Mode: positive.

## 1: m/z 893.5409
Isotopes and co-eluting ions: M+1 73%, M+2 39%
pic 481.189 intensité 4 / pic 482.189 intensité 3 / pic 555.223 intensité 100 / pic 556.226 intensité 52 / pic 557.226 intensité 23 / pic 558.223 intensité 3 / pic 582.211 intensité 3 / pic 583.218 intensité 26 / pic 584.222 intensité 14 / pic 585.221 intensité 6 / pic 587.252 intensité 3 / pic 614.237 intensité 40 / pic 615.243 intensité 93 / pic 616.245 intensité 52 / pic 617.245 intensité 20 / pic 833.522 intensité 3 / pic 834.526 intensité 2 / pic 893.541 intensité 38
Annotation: No confident match or formula. Retention 312 s. Energy setting: 20.

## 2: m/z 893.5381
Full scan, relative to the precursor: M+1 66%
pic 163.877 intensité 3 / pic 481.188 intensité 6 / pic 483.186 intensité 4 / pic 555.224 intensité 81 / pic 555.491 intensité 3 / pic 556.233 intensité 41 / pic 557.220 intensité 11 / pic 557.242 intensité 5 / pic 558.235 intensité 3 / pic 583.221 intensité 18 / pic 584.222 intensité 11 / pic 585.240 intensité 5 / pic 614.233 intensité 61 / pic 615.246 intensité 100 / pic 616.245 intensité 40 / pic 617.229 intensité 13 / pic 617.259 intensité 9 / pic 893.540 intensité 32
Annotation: No annotation. Retention 320 s. Energy setting: 20.

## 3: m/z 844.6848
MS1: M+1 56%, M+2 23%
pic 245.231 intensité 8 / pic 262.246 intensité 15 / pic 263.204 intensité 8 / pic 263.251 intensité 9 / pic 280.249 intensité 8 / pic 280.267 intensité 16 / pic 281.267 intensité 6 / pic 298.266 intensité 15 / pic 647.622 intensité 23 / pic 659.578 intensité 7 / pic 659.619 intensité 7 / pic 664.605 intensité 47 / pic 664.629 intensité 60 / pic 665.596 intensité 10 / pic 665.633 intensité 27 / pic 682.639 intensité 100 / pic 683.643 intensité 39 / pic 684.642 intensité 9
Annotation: Likely formula C48H93NO10 ([M+H]+, ion C48H94NO10+). Retention 318 s. Energy setting: 20.
Peaks: 659.578: C39H79O7+; 659.619: C40H83O6+; 664.605: C45H78NO2+; 664.629: C42H82NO4+; 682.639: C42H84NO5+

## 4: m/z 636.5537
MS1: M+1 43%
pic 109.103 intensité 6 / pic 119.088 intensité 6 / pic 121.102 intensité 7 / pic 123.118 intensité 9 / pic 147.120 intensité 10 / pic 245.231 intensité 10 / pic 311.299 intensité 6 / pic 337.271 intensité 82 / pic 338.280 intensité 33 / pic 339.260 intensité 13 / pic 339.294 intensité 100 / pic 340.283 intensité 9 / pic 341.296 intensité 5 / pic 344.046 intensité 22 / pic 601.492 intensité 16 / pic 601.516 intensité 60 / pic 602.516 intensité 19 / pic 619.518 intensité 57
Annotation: The ion is C39H74NO5+. Retention 311 s. Energy setting: 20.
Peaks: 121.102: C9H13+; 123.118: C9H15+; 601.516: C39H69O4+ loss of H2O + NH3; 602.516: C38H68NO4+ loss of CH6O

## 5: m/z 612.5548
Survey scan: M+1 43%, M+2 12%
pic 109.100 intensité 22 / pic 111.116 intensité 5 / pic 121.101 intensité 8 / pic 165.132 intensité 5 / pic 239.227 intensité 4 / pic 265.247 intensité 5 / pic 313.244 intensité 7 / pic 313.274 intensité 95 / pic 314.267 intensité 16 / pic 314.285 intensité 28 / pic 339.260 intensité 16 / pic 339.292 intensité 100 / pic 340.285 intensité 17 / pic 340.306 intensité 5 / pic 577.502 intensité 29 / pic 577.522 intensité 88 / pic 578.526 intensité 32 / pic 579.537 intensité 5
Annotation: The ion is C37H74NO5+. Retention 324 s. Energy setting: 20.
Peaks: 109.100: C8H13+; 111.116: C8H15+; 121.101: C9H13+; 313.274: C19H37O3+; 314.267: C18H36NO3+; 314.285: C22H36N+; 339.292: C21H39O3+; 340.285: C20H38NO3+; 577.522: C37H69O4+ loss of H2O + NH3

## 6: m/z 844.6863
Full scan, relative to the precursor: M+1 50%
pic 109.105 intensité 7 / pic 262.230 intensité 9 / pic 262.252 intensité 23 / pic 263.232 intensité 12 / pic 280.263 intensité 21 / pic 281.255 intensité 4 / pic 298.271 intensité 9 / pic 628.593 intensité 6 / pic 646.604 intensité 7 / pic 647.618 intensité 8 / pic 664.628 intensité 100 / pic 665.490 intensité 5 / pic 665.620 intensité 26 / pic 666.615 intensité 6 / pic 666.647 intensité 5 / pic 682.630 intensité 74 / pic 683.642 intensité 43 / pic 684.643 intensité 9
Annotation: Likely formula C48H93NO10 ([M+H]+, ion C48H94NO10+). Retention 316 s. Energy setting: 20.
Peaks: 262.252: C18H32N+; 280.263: C18H34NO+; 628.593: C38H78NO5+; 647.618: C46H79O+; 664.628: C42H82NO4+; 665.620: C46H81O2+; 666.615: C45H80NO2+; 682.630: C42H84NO5+

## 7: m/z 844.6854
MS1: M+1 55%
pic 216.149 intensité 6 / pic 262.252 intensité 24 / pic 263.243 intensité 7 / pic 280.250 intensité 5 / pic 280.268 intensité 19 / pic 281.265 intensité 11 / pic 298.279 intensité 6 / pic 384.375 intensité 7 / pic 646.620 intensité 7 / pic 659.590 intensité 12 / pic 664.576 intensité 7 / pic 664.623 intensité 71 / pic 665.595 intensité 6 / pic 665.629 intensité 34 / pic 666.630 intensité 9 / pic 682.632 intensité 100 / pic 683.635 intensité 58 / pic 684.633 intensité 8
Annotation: Likely formula C48H93NO10 ([M+H]+, ion C48H94NO10+). Likely class: Sphingolipids. Retention 315 s. Energy setting: 20.
Peaks: 262.252: C18H32N+; 664.576: C37H78NO8+; 664.623: C42H82NO4+; 682.632: C42H84NO5+; 683.635: C46H83O3+; 684.633: C45H82NO3+

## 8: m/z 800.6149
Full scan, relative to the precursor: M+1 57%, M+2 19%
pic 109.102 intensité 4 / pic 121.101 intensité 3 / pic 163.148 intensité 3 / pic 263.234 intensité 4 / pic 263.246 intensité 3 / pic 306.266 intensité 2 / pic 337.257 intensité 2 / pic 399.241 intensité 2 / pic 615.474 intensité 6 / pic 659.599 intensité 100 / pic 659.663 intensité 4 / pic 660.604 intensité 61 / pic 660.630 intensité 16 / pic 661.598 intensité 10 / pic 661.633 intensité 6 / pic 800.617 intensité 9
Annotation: [M+H]+ of PE 40:2, C45H86NO8P (rule-based lipid annotation). Only the total of carbons and double bonds is known. Retention 333 s. Energy setting: 20.
Peaks: 109.102: C8H13+; 615.474: C35H68O6P+; 659.599: C43H79O4+; 660.604: C39H83NO4P+; 660.630: C43H82NO3+; 800.617: C45H87NO8P+ (precursor)

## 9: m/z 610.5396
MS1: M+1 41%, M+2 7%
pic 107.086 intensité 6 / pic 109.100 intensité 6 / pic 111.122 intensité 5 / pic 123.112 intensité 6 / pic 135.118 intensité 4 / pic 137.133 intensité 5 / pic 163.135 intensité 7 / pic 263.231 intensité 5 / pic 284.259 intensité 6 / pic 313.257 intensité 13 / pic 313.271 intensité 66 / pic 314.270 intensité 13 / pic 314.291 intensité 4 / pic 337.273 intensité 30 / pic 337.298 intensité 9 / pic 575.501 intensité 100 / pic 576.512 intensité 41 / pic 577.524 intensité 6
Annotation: diacylglycerol; DG 16:0_18:2; C37H68O5; [M+NH4]+. Retention 309 s. Energy setting: 20.
Peaks: 107.086: C8H11+; 109.100: C8H13+; 137.133: C10H17+; 284.259: C17H34NO2+; 313.271: C19H37O3+; 314.270: C18H36NO3+; 337.273: C21H37O3+; 575.501: C37H67O4+ loss of H2O + NH3

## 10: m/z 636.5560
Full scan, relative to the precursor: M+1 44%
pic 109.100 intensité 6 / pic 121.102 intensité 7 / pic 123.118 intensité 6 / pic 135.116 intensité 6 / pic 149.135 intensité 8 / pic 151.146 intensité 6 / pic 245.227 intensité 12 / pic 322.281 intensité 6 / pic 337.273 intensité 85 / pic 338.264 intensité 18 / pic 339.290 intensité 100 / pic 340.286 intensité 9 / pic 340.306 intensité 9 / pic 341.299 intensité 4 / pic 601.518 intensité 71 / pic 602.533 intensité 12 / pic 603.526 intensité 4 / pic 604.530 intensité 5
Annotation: diacylglycerol; DG 18:1_18:2; C39H70O5; [M+NH4]+. Retention 309 s. Energy setting: 20.
Peaks: 109.100: C8H13+; 121.102: C9H13+; 123.118: C9H15+; 135.116: C10H15+; 245.227: C18H29+; 337.273: C21H37O3+; 339.290: C21H39O3+; 340.286: C20H38NO3+; 601.518: C39H69O4+ loss of H2O + NH3; 604.530: C38H70NO4+ loss of CH4O

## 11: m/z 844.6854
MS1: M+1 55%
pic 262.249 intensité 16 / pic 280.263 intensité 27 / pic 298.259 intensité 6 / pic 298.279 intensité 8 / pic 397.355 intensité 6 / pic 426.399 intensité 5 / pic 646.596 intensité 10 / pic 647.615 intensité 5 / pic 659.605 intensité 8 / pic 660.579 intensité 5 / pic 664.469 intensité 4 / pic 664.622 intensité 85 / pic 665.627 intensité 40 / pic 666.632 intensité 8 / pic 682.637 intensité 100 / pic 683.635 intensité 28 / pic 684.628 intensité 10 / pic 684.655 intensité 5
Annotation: Likely formula C48H93NO10 ([M+H]+, ion C48H94NO10+). Retention 315 s. Energy setting: 20.
Peaks: 280.263: C18H34NO+; 646.596: C38H80NO6+; 647.615: C46H79O+; 660.579: C38H78NO7+; 664.622: C42H82NO4+; 682.637: C42H84NO5+; 683.635: C46H83O3+; 684.628: C45H82NO3+; 684.655: C42H86NO5+

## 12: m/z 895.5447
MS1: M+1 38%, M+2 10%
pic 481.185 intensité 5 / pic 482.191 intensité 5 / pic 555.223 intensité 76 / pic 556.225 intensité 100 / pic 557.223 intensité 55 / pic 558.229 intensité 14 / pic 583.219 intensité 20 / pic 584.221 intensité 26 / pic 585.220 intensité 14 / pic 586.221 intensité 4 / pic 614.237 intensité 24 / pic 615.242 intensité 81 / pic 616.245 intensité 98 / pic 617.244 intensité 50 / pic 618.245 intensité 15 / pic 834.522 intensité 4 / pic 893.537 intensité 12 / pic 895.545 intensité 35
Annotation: Not annotated. Retention 312 s. Energy setting: 20.

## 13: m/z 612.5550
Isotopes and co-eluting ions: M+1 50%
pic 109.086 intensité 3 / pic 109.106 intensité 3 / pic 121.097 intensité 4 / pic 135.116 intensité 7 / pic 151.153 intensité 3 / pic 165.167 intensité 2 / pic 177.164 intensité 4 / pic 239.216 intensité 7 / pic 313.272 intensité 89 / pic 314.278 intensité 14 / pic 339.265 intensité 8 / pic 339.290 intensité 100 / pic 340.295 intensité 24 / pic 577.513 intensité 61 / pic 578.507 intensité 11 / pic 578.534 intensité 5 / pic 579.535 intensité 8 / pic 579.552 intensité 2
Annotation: Level 3: DG 16:0_18:1 | C37H70O5 | [M+NH4]+. Double-bond positions are not determined. Retention 323 s. Energy setting: 20.
Peaks: 135.116: C10H15+; 177.164: C13H21+; 313.272: C19H37O3+; 339.290: C21H39O3+

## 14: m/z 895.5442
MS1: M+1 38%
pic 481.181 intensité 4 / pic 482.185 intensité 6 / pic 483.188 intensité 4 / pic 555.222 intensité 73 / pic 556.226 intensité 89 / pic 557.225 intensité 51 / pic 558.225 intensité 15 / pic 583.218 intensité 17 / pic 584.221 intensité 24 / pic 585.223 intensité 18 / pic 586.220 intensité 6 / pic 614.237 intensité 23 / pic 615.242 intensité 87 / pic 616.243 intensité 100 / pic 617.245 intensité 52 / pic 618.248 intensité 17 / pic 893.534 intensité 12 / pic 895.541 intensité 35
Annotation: Unassigned. Retention 317 s. Energy setting: 20.

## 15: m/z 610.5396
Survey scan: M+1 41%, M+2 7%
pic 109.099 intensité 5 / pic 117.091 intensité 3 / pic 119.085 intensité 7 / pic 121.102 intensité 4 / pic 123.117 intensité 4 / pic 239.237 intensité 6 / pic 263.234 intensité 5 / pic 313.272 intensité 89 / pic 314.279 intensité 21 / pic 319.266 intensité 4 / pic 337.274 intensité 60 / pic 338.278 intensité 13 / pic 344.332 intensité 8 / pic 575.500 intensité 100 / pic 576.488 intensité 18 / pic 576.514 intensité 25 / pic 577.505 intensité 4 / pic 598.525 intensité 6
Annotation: [M+NH4]+ of DG 16:0_18:2, C37H68O5 (rule-based lipid annotation). Chain lengths come from the fragments; sn-positions and double-bond positions are open. Retention 308 s. Energy setting: 20.
Peaks: 119.085: C9H11+; 121.102: C9H13+; 123.117: C9H15+; 239.237: C16H31O+; 313.272: C19H37O3+; 337.274: C21H37O3+; 575.500: C37H67O4+ loss of H2O + NH3

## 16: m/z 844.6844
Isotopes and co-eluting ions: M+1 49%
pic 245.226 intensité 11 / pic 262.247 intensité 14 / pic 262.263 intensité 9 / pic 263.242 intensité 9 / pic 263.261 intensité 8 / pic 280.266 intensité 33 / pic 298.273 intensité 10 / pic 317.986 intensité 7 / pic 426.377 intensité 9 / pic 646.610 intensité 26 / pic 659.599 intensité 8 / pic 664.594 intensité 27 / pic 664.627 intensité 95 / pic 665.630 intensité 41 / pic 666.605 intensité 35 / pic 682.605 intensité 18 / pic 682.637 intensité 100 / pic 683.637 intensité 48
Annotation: Likely formula C48H93NO10 ([M+H]+, ion C48H94NO10+). Retention 318 s. Energy setting: 20.
Peaks: 245.226: C18H29+; 280.266: C18H34NO+; 298.273: C18H36NO2+; 426.377: C29H48NO+; 646.610: C42H80NO3+; 664.627: C42H82NO4+; 666.605: C41H80NO5+; 682.637: C42H84NO5+; 683.637: C46H83O3+

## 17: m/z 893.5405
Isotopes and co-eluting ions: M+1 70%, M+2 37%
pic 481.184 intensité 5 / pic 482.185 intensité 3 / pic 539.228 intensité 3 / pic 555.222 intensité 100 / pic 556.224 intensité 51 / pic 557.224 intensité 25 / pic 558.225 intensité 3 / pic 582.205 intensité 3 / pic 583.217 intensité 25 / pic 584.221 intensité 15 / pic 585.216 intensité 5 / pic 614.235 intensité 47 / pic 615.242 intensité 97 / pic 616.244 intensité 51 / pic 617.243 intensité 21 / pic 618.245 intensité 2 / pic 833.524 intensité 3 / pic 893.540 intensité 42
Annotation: Unassigned. Retention 313 s. Energy setting: 20.

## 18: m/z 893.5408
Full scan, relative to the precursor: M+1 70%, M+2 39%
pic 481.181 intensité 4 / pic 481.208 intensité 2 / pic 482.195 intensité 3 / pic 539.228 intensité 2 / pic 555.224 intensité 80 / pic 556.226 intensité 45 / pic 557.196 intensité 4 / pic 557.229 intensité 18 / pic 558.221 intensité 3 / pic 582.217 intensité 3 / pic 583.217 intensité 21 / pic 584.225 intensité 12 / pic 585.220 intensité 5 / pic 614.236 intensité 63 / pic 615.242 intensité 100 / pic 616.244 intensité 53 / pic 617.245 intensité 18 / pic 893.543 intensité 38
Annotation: Not annotated. Retention 318 s. Energy setting: 20.

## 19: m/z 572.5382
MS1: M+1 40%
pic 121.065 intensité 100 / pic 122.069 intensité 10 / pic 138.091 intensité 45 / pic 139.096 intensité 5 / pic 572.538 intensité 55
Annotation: [M+H]+ of N-[2-(4-hydroxyphenyl)ethyl]triacontanamide (C38H69NO2); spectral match. CCCCCCCCCCCCCCCCCCCCCCCCCCCCCC(=O)NCCc1ccc(O)cc1 Chain, branch and double-bond positions are not determined. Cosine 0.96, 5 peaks. Retention 329 s. Energy setting: 20.
Peaks: 121.065: C8H9O+; 138.091: C8H12NO+; 572.538: C38H70NO2+ (precursor)

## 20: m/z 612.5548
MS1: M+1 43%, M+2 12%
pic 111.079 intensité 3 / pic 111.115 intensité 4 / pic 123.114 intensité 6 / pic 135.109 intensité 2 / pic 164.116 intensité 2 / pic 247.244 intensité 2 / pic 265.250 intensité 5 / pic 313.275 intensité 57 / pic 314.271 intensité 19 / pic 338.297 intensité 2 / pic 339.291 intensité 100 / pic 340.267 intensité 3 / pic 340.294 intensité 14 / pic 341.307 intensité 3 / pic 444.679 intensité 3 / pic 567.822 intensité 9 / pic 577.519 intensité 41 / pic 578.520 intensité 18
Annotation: Lipid: DG 16:0_18:1 (C37H70O5, [M+NH4]+). Retention 325 s. Energy setting: 20.
Peaks: 313.275: C19H37O3+; 314.271: C18H36NO3+; 339.291: C21H39O3+; 577.519: C37H69O4+ loss of H2O + NH3

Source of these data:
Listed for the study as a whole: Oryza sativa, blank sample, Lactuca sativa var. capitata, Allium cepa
Acquired on: Waters Xevo G2 Q-Tof
Run details: tissue: leaf, stem; organism: Allium fistulosum
Title: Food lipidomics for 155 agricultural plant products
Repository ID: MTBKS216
